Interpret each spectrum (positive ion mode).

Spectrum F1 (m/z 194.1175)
strong (>30%): 107.049 [C7H7O+] 135.044 [C8H7O2+] 194.117 [C11H16NO2+ precursor]
medium (5-30%): 50.018 55.015 74.038 175.904
Interpretation: Composition C11H16NO2+; not identified further. Observed at 8.0 min.

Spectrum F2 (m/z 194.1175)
strong (>30%): 107.049 [C7H7O+] 135.044 [C8H7O2+] 194.117 [C11H16NO2+ precursor]
medium (5-30%): 104.884 166.066
Interpretation: Composition C11H16NO2+; not identified further. Observed at 8.1 min.

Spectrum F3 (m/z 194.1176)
strong (>30%): 107.049 [C7H7O+] 135.044 [C8H7O2+] 194.117 [C11H16NO2+ precursor]
medium (5-30%): 98.076
weak (<5%): 59.977 168.102 [C9H14NO2+]
Interpretation: Composition C11H16NO2+; not identified further. Observed at 7.9 min.

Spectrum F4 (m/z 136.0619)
strong (>30%): 136.061 [C5H6N5+ precursor]
medium (5-30%): 119.035 [C5H3N4+]
weak (<5%): 92.024 [C4H2N3+] 94.040 [C4H4N3+] 108.943
Interpretation: Composition C5H6N5+; not identified further. May be an in-source fragment. Observed at 7.7 min.

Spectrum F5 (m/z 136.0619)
strong (>30%): 136.061 [C5H6N5+ precursor]
medium (5-30%): 94.040 [C4H4N3+] 119.035 [C5H3N4+]
weak (<5%): 56.940 111.908 123.857 132.976
Interpretation: Composition C5H6N5+; not identified further. Observed at 8.3 min.

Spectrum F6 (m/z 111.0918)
strong (>30%): 111.091 [C6H11N2+ precursor]
medium (5-30%): 55.980 70.065 [C4H8N+] 107.132
Interpretation: Composition C6H11N2+; not identified further. Observed at 7.5 min.

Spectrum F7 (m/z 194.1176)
strong (>30%): 107.049 [C7H7O+] 135.044 [C8H7O2+] 194.117 [C11H16NO2+ precursor]
medium (5-30%): 71.909
weak (<5%): 57.933
Interpretation: Composition C11H16NO2+; not identified further. Observed at 7.1 min.

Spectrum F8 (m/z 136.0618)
strong (>30%): 136.061 [C5H6N5+ precursor]
medium (5-30%): 92.024 [C4H2N3+] 94.040 [C4H4N3+] 119.035 [C5H3N4+]
weak (<5%): 50.014 73.904
Interpretation: Composition C5H6N5+; not identified further. Observed at 7.8 min.

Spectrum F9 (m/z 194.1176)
strong (>30%): 107.049 [C7H7O+] 135.044 [C8H7O2+] 194.117 [C11H16NO2+ precursor]
medium (5-30%): 85.100 [C6H13+] 104.991 124.157 159.067
weak (<5%): 85.918 143.872
Interpretation: Composition C11H16NO2+; not identified further. Observed at 7.0 min.

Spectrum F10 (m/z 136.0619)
strong (>30%): 136.061 [C5H6N5+ precursor]
medium (5-30%): 94.040 [C4H4N3+] 119.035 [C5H3N4+]
weak (<5%): 52.942 92.024 [C4H2N3+] 127.903
Interpretation: Composition C5H6N5+; not identified further. Observed at 8.1 min.

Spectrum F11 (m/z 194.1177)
strong (>30%): 107.049 [C7H7O+] 135.044 [C8H7O2+] 194.117 [C11H16NO2+ precursor]
medium (5-30%): 76.977 102.055 [C4H8NO2+] 113.914 119.910 125.098
Interpretation: Composition C11H16NO2+; not identified further. Observed at 8.4 min.

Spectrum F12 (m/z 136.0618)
strong (>30%): 136.061 [C5H6N5+ precursor]
medium (5-30%): 94.040 [C4H4N3+] 119.035 [C5H3N4+]
weak (<5%): 63.087 92.024 [C4H2N3+] 125.973
Interpretation: Composition C5H6N5+; not identified further. Observed at 7.2 min.

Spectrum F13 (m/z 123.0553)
strong (>30%): 80.049 [C5H6N+] 123.055 [C6H7N2O+ precursor]
medium (5-30%): 96.044 [C5H6NO+]
weak (<5%): 52.037 67.962 78.034 [C5H4N+] 82.052 106.029 [C6H4NO+]
Interpretation: Composition C6H7N2O+; not identified further. Observed at 7.2 min.

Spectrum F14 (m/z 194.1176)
strong (>30%): 107.049 [C7H7O+] 135.044 [C8H7O2+] 194.117 [C11H16NO2+ precursor]
medium (5-30%): 60.970
weak (<5%): 53.026 108.893 155.119
Interpretation: Composition C11H16NO2+; not identified further. Observed at 6.7 min.

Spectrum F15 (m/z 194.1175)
strong (>30%): 107.049 [C7H7O+] 135.044 [C8H7O2+] 194.117 [C11H16NO2+ precursor]
medium (5-30%): 139.043 188.122
Interpretation: Composition C11H16NO2+; not identified further. Observed at 7.3 min.

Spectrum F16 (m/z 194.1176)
strong (>30%): 107.049 [C7H7O+] 135.044 [C8H7O2+] 194.117 [C11H16NO2+ precursor]
weak (<5%): 160.979
Interpretation: Composition C11H16NO2+; not identified further. Observed at 6.5 min.

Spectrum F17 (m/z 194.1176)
strong (>30%): 107.049 [C7H7O+] 135.044 [C8H7O2+] 194.117 [C11H16NO2+ precursor]
medium (5-30%): 64.006 175.161
Interpretation: Composition C11H16NO2+; not identified further. Observed at 8.2 min.

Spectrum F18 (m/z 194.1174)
strong (>30%): 107.049 [C7H7O+] 135.044 [C8H7O2+] 194.117 [C11H16NO2+ precursor]
medium (5-30%): 88.011 106.913 164.797
Interpretation: Composition C11H16NO2+; not identified further. Observed at 7.6 min.

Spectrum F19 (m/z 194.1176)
strong (>30%): 107.049 [C7H7O+] 135.044 [C8H7O2+] 194.117 [C11H16NO2+ precursor]
medium (5-30%): 192.010
weak (<5%): 56.997 [C2HO2+]
Interpretation: Composition C11H16NO2+; not identified further. Observed at 6.9 min.

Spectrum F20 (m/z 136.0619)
strong (>30%): 136.062 [C5H6N5+ precursor]
medium (5-30%): 119.035 [C5H3N4+]
weak (<5%): 57.033 63.029 68.016 92.024 [C4H2N3+] 94.040 [C4H4N3+] 110.147
Interpretation: Composition C5H6N5+; not identified further. Likely class: Imidazopyrimidines. Observed at 6.8 min.

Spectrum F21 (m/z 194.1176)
strong (>30%): 107.049 [C7H7O+] 135.044 [C8H7O2+] 194.117 [C11H16NO2+ precursor]
medium (5-30%): 102.055 [C4H8NO2+]
Interpretation: Composition C11H16NO2+; not identified further. Observed at 8.4 min.

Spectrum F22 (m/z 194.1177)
strong (>30%): 107.049 [C7H7O+] 135.044 [C8H7O2+] 194.117 [C11H16NO2+ precursor]
medium (5-30%): 57.981 93.066 188.934
weak (<5%): 68.984
Interpretation: Composition C11H16NO2+; not identified further. Observed at 7.4 min.

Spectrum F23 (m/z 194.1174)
strong (>30%): 107.049 [C7H7O+] 135.044 [C8H7O2+] 194.117 [C11H16NO2+ precursor]
medium (5-30%): 51.073 88.974 111.092 122.095 [C8H12N+] 133.965 165.964
Interpretation: Composition C11H16NO2+; not identified further. Observed at 7.7 min.

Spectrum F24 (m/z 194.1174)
strong (>30%): 107.049 [C7H7O+] 135.044 [C8H7O2+] 194.117 [C11H16NO2+ precursor]
medium (5-30%): 64.049 77.007 93.962
Interpretation: Composition C11H16NO2+; not identified further. Observed at 7.2 min.

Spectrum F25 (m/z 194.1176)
strong (>30%): 107.049 [C7H7O+] 135.044 [C8H7O2+] 194.117 [C11H16NO2+ precursor]
medium (5-30%): 85.072 107.891 189.866
weak (<5%): 62.066 69.073 87.926 105.864
Interpretation: Composition C11H16NO2+; not identified further. Observed at 6.8 min.

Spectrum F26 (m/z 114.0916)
strong (>30%): 114.091 [C6H12NO+ precursor]
medium (5-30%): 79.054 [C6H7+] 96.081 [C6H10N+]
weak (<5%): 58.918 69.070 [C5H9+] 97.065 [C6H9O+]
Interpretation: Composition C6H12NO+; not identified further. Observed at 6.9 min.

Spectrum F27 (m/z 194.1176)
strong (>30%): 107.049 [C7H7O+] 135.044 [C8H7O2+] 194.117 [C11H16NO2+ precursor]
medium (5-30%): 77.938 180.988
weak (<5%): 56.954 155.995 183.235
Interpretation: Composition C11H16NO2+; not identified further. Observed at 7.1 min.

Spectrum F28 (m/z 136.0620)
strong (>30%): 136.061 [C5H6N5+ precursor]
medium (5-30%): 94.040 [C4H4N3+] 119.035 [C5H3N4+]
weak (<5%): 64.968 88.010 92.024 [C4H2N3+]
Interpretation: Composition C5H6N5+; not identified further. Observed at 8.3 min.

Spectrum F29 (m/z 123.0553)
strong (>30%): 80.049 [C5H6N+] 123.055 [C6H7N2O+ precursor]
medium (5-30%): 78.034 [C5H4N+] 96.044 [C5H6NO+]
weak (<5%): 50.932 82.052 106.028 [C6H4NO+]
Interpretation: Composition C6H7N2O+; not identified further. Observed at 7.6 min.

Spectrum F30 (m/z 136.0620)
strong (>30%): 136.061 [C5H6N5+ precursor]
medium (5-30%): 92.024 [C4H2N3+] 119.035 [C5H3N4+]
weak (<5%): 94.040 [C4H4N3+]
Interpretation: Composition C5H6N5+; not identified further. May be an in-source fragment. Observed at 8.4 min.

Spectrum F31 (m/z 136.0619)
strong (>30%): 136.062 [C5H6N5+ precursor]
medium (5-30%): 119.035 [C5H3N4+]
weak (<5%): 62.045 68.097 92.024 [C4H2N3+] 94.040 [C4H4N3+]
Interpretation: Composition C5H6N5+; not identified further. May be an in-source fragment. Observed at 7.0 min.

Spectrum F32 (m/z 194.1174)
strong (>30%): 107.049 [C7H7O+] 135.044 [C8H7O2+] 194.117 [C11H16NO2+ precursor]
medium (5-30%): 54.994 55.046 73.973 110.098 158.914 184.127
Interpretation: Composition C11H16NO2+; not identified further. Observed at 7.8 min.

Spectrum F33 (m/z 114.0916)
strong (>30%): 114.091 [C6H12NO+ precursor]
medium (5-30%): 79.054 [C6H7+] 96.081 [C6H10N+]
weak (<5%): 51.945 64.001 69.070 [C5H9+] 91.057 97.065 [C6H9O+]
Interpretation: Composition C6H12NO+; not identified further. Observed at 6.4 min.

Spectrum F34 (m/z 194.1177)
strong (>30%): 107.049 [C7H7O+] 135.044 [C8H7O2+] 194.117 [C11H16NO2+ precursor]
weak (<5%): 66.057 91.020 173.047
Interpretation: Composition C11H16NO2+; not identified further. Observed at 6.4 min.

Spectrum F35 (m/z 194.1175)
strong (>30%): 107.049 [C7H7O+] 135.044 [C8H7O2+] 194.117 [C11H16NO2+ precursor]
medium (5-30%): 53.020 156.978
Interpretation: Composition C11H16NO2+; not identified further. Observed at 7.5 min.

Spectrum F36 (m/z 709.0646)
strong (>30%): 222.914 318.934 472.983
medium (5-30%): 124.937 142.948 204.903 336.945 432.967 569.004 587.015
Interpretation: No annotation. Observed at 7.2 min.

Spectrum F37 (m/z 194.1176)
strong (>30%): 107.049 [C7H7O+] 135.044 [C8H7O2+] 194.117 [C11H16NO2+ precursor]
medium (5-30%): 67.072 71.067 89.103 111.991 165.170 182.921
Interpretation: Composition C11H16NO2+; not identified further. Observed at 8.3 min.

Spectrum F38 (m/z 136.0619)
strong (>30%): 136.062 [C5H6N5+ precursor]
medium (5-30%): 94.040 [C4H4N3+] 119.035 [C5H3N4+]
weak (<5%): 78.962
Interpretation: Composition C5H6N5+; not identified further. Observed at 8.2 min.

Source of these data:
Instrument: Thermo Fusion
Run type: standard
Method: positive ion mode
Material: metabolite standards
Study: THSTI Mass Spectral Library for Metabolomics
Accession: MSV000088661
